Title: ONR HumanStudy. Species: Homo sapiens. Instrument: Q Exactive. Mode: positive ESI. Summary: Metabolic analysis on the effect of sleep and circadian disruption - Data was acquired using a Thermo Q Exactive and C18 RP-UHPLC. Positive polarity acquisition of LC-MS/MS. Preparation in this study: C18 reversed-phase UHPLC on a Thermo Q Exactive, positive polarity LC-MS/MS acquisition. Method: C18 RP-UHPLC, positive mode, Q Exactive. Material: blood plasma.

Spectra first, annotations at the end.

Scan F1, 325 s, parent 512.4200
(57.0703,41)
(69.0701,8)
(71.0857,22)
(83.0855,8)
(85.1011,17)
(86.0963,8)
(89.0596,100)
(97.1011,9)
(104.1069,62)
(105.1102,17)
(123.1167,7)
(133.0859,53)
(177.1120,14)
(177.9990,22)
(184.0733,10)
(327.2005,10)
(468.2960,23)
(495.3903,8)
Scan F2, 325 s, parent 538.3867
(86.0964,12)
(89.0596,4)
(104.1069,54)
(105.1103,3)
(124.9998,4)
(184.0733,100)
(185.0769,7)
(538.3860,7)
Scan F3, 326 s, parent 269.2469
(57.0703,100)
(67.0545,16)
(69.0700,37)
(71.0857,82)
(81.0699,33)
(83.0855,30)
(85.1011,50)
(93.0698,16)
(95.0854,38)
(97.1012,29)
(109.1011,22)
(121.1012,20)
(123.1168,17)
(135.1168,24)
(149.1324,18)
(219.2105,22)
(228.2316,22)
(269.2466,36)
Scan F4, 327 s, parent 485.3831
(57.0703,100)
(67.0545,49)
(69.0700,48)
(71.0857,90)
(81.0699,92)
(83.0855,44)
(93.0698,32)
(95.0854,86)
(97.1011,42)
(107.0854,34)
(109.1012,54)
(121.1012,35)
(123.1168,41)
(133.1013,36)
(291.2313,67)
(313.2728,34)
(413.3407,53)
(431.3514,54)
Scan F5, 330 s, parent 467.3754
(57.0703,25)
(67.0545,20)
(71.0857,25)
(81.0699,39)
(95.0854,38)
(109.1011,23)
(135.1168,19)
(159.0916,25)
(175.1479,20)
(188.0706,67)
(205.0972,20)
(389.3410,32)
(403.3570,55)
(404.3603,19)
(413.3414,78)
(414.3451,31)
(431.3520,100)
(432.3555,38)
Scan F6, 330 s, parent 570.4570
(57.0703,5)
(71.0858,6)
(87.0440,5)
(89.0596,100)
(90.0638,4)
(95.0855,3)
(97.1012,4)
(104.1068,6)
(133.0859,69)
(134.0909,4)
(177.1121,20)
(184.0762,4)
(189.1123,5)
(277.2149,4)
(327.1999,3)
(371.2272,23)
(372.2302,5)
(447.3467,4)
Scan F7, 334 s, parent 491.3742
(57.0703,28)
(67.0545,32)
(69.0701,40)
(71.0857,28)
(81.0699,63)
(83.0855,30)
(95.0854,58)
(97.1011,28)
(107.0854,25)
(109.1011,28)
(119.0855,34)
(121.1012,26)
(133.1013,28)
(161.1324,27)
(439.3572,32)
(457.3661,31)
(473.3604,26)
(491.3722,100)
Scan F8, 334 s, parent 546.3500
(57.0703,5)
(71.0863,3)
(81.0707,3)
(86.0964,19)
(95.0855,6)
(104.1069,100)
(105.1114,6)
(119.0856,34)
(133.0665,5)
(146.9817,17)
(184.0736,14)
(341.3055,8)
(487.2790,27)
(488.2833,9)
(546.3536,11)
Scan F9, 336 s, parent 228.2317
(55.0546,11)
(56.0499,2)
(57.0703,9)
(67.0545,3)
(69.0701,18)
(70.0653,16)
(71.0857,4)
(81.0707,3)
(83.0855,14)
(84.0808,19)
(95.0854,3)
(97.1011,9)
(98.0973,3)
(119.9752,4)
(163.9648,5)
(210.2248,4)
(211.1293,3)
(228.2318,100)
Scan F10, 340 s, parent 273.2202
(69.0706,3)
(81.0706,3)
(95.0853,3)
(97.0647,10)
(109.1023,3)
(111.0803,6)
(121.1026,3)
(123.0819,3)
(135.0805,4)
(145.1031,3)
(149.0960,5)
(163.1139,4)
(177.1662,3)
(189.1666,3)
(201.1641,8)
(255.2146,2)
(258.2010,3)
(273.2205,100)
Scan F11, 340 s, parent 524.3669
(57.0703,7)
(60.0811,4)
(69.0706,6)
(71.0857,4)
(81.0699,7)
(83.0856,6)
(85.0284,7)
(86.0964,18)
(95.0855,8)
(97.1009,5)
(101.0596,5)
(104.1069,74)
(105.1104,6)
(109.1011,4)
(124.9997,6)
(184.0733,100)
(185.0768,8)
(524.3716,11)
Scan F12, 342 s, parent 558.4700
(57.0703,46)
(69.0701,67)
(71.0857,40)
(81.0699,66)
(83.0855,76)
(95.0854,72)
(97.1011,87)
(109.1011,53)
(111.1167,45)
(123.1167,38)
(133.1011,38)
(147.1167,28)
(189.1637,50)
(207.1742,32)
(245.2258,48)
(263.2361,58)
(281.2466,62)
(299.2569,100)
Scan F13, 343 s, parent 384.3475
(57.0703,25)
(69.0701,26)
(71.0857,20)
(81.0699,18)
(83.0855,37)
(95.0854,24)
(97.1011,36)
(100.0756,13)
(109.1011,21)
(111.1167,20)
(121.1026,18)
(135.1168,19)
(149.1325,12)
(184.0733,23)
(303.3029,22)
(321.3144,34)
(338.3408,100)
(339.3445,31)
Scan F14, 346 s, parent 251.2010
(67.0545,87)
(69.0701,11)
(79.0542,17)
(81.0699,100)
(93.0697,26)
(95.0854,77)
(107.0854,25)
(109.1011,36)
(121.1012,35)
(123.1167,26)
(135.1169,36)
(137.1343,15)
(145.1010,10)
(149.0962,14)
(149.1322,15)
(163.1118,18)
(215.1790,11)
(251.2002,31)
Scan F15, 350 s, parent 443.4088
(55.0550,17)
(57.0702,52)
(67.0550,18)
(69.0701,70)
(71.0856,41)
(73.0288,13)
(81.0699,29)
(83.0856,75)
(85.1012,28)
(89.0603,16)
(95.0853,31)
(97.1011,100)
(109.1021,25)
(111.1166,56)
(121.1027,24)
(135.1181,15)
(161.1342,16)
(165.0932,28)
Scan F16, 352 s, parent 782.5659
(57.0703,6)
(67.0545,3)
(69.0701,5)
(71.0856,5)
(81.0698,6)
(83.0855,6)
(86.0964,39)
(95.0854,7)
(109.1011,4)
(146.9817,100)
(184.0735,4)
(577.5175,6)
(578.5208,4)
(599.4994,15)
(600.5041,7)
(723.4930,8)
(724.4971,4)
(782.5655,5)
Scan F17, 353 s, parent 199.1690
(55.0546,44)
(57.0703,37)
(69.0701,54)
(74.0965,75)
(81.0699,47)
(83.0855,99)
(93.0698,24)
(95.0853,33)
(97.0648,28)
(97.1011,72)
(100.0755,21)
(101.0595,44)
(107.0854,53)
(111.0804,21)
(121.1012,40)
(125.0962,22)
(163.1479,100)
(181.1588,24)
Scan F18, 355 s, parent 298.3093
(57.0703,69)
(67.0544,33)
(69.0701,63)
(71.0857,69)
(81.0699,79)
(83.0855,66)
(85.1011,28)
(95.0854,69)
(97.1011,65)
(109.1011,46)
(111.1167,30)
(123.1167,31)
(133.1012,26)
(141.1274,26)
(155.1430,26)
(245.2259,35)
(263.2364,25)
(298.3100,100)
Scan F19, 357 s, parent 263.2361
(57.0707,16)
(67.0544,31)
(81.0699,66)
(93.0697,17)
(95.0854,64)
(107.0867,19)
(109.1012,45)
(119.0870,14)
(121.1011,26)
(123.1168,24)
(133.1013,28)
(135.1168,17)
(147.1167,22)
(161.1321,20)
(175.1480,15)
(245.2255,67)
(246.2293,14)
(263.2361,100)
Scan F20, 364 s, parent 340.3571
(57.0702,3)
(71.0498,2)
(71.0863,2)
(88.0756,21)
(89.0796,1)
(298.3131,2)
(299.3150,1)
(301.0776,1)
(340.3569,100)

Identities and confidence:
F1 (512.4200): Ion formula C26H58NO8+; adduct and structure open. Class: Organooxygen compounds.
Peak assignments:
  57.0703 C4H9+
  69.0701 C5H9+
  71.0857 C5H11+
  83.0855 C6H11+
  85.1011 C6H13+
  89.0596 C4H9O2+
  97.1011 C7H13+
  123.1167 C9H15+
  133.0859 C6H13O3+
  177.1120 C8H17O4+
  184.0733 C9H12O4+•
  327.2005 C14H31O8+
  495.3903 C26H55O8+ loss of NH3
F2 (538.3867): Level 3: LPC 19:0 | C27H56NO7P | [M+H]+. Branching and the place of the chain on the backbone are not determined.
Peak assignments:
  86.0964 C5H12N+
  104.1069 C5H14NO+
  124.9998 C2H6O4P+
  184.0733 C5H15NO4P+
  538.3860 C27H57NO7P+ precursor
F3 (269.2469): Ion formula C17H33O2+; adduct and structure open.
Peak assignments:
  57.0703 C4H9+
  67.0545 C5H7+
  69.0700 C5H9+
  71.0857 C5H11+
  81.0699 C6H9+
  83.0855 C6H11+
  85.1011 C6H13+
  93.0698 C7H9+
  95.0854 C7H11+
  97.1012 C7H13+
  109.1011 C8H13+
  121.1012 C9H13+
  123.1168 C9H15+
  135.1168 C10H15+
  219.2105 C16H27+ loss of CH6O2
  269.2466 C17H33O2+ precursor
F4 (485.3831): C28H53O6+; most likely C28H52O6 as [M+H]+. No structure assigned.
Peak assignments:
  57.0703 C4H9+
  67.0545 C5H7+
  69.0700 C5H9+
  71.0857 C5H11+
  81.0699 C6H9+
  83.0855 C6H11+
  93.0698 C7H9+
  95.0854 C7H11+
  97.1011 C7H13+
  107.0854 C8H11+
  109.1012 C8H13+
  121.1012 C9H13+
  123.1168 C9H15+
  133.1013 C10H13+
  313.2728 C19H37O3+
  413.3407 C28H45O2+ loss of H8O4
  431.3514 C28H47O3+ loss of 3 H2O
F5 (467.3754): Ion formula C28H51O5+; adduct and structure open. Confidence 0.99.
Peak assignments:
  57.0703 C4H9+
  67.0545 C5H7+
  71.0857 C5H11+
  81.0699 C6H9+
  95.0854 C7H11+
  109.1011 C8H13+
  135.1168 C10H15+
  175.1479 C13H19+
  389.3410 C26H45O2+ loss of C2H6O3
  403.3570 C27H47O2+ loss of CH2O2 + H2O
  413.3414 C28H45O2+ loss of 3 H2O
  431.3520 C28H47O3+ loss of 2 H2O
F6 (570.4570): C29H64NO9+; most likely C29H60O9 as [M+NH4]+. No structure assigned.
Peak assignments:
  57.0703 C4H9+
  71.0858 C5H11+
  87.0440 C4H7O2+
  89.0596 C4H9O2+
  133.0859 C6H13O3+
  177.1121 C8H17O4+
  189.1123 C9H17O4+
  371.2272 C16H35O9+
Possible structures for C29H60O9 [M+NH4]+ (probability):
  CCCCCCCCCCCC(C)OCCOCCOCCOCCOCCOCCOCCOCCO: 26%
  CCCCCCCCCCCCCOCCOCCOCCOCCOCCOCCOCCOCCO: 14%
  CCCCCCCCCCC(CC)OCCOCCOCCOCCOCCOCCOCCOCCO (in silico): 4%
  CCCCCCC(CCCCCC)OCCOCCOCCOCCOCCOCCOCCOCCO (in silico): 3%
  not listed: 53%
F7 (491.3742): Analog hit: Panaxatriol | CC1(C)CCCC(C)(C2CCC3(C)C2C(O)CC2C4(C)CCC(O)C(C)(C)C4C(O)CC23C)O1 | [M+H-H2O]+ | delta +31.9898 | +O2. (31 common, 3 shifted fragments) That gives C30H51O5+. Likely change: two more oxygens. Treat the relationship as a lead only.
Peak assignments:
  57.0703 C4H9+
  67.0545 C5H7+
  69.0701 C5H9+
  81.0699 C6H9+
  83.0855 C6H11+
  95.0854 C7H11+
  107.0854 C8H11+
  109.1011 C8H13+
  119.0855 C9H11+
  121.1012 C9H13+
  133.1013 C10H13+
  161.1324 C12H17+
  473.3604 C30H49O4+ loss of H2O
  491.3722 C30H51O5+ precursor
F8 (546.3500): C26H54NO7P, [M+Na]+: LPC 18:0 or an isomer (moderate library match). Branching and the place of the chain on the backbone are not determined.
Peak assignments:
  57.0703 C4H9+
  71.0863 C5H11+
  81.0707 C6H9+
  86.0964 C5H12N+
  95.0855 C7H11+
  104.1069 C5H14NO+
  146.9817 C2H5NaO4P+
  341.3055 C21H41O3+
  487.2790 C23H45NaO7P+ loss of C3H9N
  546.3536 C26H54NNaO7P+ precursor
F9 (228.2317): Ion formula C14H30NO+; adduct and structure open. Confidence 1.00.
Peak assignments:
  55.0546 C4H7+
  56.0499 C3H6N+
  57.0703 C4H9+
  67.0545 C5H7+
  69.0701 C5H9+
  70.0653 C4H8N+
  71.0857 C5H11+
  81.0707 C6H9+
  83.0855 C6H11+
  84.0808 C5H10N+
  95.0854 C7H11+
  97.1011 C7H13+
  98.0973 C6H12N+
  228.2318 C14H30NO+ precursor
F10 (273.2202): C19H29O+; most likely C19H28O as [M+H]+. No structure assigned.
Peak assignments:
  69.0706 C5H9+
  81.0706 C6H9+
  95.0853 C7H11+
  97.0647 C6H9O+
  111.0803 C7H11O+
  135.0805 C9H11O+
  149.0960 C10H13O+
  201.1641 C15H21+ loss of C4H8O
  273.2205 C19H29O+ precursor
F11 (524.3669): [M+H]+ of C26H54NO7P. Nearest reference: LPC 18:0; the fit is partial. Branching and the place of the chain on the backbone are not determined.
Peak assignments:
  71.0857 C5H11+
  86.0964 C5H12N+
  95.0855 C7H11+
  104.1069 C5H14NO+
  124.9997 C2H6O4P+
  184.0733 C5H15NO4P+
  524.3716 C26H55NO7P+ precursor
F12 (558.4700): C32H64NO6+; most likely C32H60O6 as [M+NH4]+. No structure assigned. Class: Fatty Acyls.
Peak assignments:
  57.0703 C4H9+
  69.0701 C5H9+
  71.0857 C5H11+
  81.0699 C6H9+
  83.0855 C6H11+
  95.0854 C7H11+
  97.1011 C7H13+
  109.1011 C8H13+
  111.1167 C8H15+
  123.1167 C9H15+
  133.1011 C10H13+
  147.1167 C11H15+
  189.1637 C14H21+
  207.1742 C14H23O+
  245.2258 C18H29+
  263.2361 C18H31O+
  281.2466 C18H33O2+
  299.2569 C18H35O3+
F13 (384.3475): C23H46NO3+; most likely C23H45NO3 as [M+H]+. No structure assigned. Confidence 0.94.
Peak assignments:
  57.0703 C4H9+
  69.0701 C5H9+
  71.0857 C5H11+
  81.0699 C6H9+
  83.0855 C6H11+
  95.0854 C7H11+
  97.1011 C7H13+
  100.0756 C5H10NO+
  109.1011 C8H13+
  111.1167 C8H15+
  135.1168 C10H15+
  149.1325 C11H17+
  303.3029 C22H39+ loss of CH7NO3
  321.3144 C22H41O+ loss of CH5NO2
  338.3408 C22H44NO+ loss of CH2O2
Possible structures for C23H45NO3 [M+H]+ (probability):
  23-amino-23-oxotricosanoic acid, NC(=O)CCCCCCCCCCCCCCCCCCCCCC(=O)O: 14%
  not listed: 86%
F14 (251.2010): Ion formula C16H27O2+; adduct and structure open. Class: Fatty Acyls. Confidence 1.00.
Peak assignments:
  67.0545 C5H7+
  69.0701 C5H9+
  79.0542 C6H7+
  81.0699 C6H9+
  93.0697 C7H9+
  95.0854 C7H11+
  107.0854 C8H11+
  109.1011 C8H13+
  121.1012 C9H13+
  123.1167 C9H15+
  135.1169 C10H15+
  149.0962 C10H13O+
  149.1322 C11H17+
  163.1118 C11H15O+ loss of C5H12O
  215.1790 C16H23+ loss of 2 H2O
  251.2002 C16H27O2+ precursor
F15 (443.4088): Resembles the [M+H]+ spectrum of MG 24:1 (m/z 441.3938); the precursor differs by +H2. 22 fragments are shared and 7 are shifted. Formula C27H54O4, [M+H]+. Treat the relationship as a lead only.
Peak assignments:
  55.0550 C4H7+
  57.0702 C4H9+
  67.0550 C5H7+
  69.0701 C5H9+
  71.0856 C5H11+
  81.0699 C6H9+
  83.0856 C6H11+
  85.1012 C6H13+
  95.0853 C7H11+
  97.1011 C7H13+
  109.1021 C8H13+
  111.1166 C8H15+
F16 (782.5659): Lipid PC 34:1 (C42H82NO8P, [M+Na]+); chains and positions are not fixed. Confidence 0.93.
Peak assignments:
  57.0703 C4H9+
  69.0701 C5H9+
  71.0856 C5H11+
  81.0698 C6H9+
  83.0855 C6H11+
  86.0964 C5H12N+
  95.0854 C7H11+
  146.9817 C2H5NaO4P+
  723.4930 C39H73NaO8P+ loss of C3H9N
  782.5655 C42H82NNaO8P+ precursor
F17 (199.1690): Ion formula C12H23O2+; adduct and structure open.
Peak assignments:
  55.0546 C4H7+
  57.0703 C4H9+
  69.0701 C5H9+
  81.0699 C6H9+
  83.0855 C6H11+
  93.0698 C7H9+
  95.0853 C7H11+
  97.0648 C6H9O+
  97.1011 C7H13+
  101.0595 C5H9O2+ loss of C7H14
  107.0854 C8H11+ loss of C4H12O2
  111.0804 C7H11O+ loss of C5H12O
  121.1012 C9H13+ loss of C3H10O2
  125.0962 C8H13O+ loss of C4H10O
  163.1479 C12H19+ loss of 2 H2O
  181.1588 C12H21O+ loss of H2O
Possible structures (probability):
  5-Dodecanolide, CCCCCCCC1CCCC(=O)O1 as [M+H]+: 30%
  3-hydroxylauric acid, CCCCCCCCCC(O)CC(=O)O as [M+H-H2O]+: 3%
  not listed: 67%
F18 (298.3093): Ion formula C19H40NO+; adduct and structure open.
Peak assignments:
  57.0703 C4H9+
  67.0544 C5H7+
  69.0701 C5H9+
  71.0857 C5H11+
  81.0699 C6H9+
  83.0855 C6H11+
  85.1011 C6H13+
  95.0854 C7H11+
  97.1011 C7H13+
  109.1011 C8H13+
  111.1167 C8H15+
  123.1167 C9H15+
  141.1274 C9H17O+
  155.1430 C10H19O+
  298.3100 C19H40NO+ precursor
F19 (263.2361): Ion formula C18H31O+; adduct and structure open. Confidence 1.00.
Peak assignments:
  57.0707 C4H9+
  67.0544 C5H7+
  81.0699 C6H9+
  93.0697 C7H9+
  95.0854 C7H11+
  109.1012 C8H13+
  121.1011 C9H13+
  123.1168 C9H15+
  133.1013 C10H13+
  135.1168 C10H15+
  147.1167 C11H15+
  161.1321 C12H17+
  175.1480 C13H19+ loss of C5H12O
  245.2255 C18H29+ loss of H2O
  263.2361 C18H31O+ precursor
F20 (340.3571): C22H46NO+; most likely C22H45NO as [M+H]+. No structure assigned.
Peak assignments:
  57.0702 C4H9+
  71.0498 C4H7O+
  71.0863 C5H11+
  88.0756 C4H10NO+
  340.3569 C22H46NO+ precursor
Possible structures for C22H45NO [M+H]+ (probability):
  N-octadecylbutanamide, CCCCCCCCCCCCCCCCCCNC(=O)CCC: 47%
  2-methyl-N-octadecylpropanamide, CCCCCCCCCCCCCCCCCCNC(=O)C(C)C: 4%
  not listed: 49%
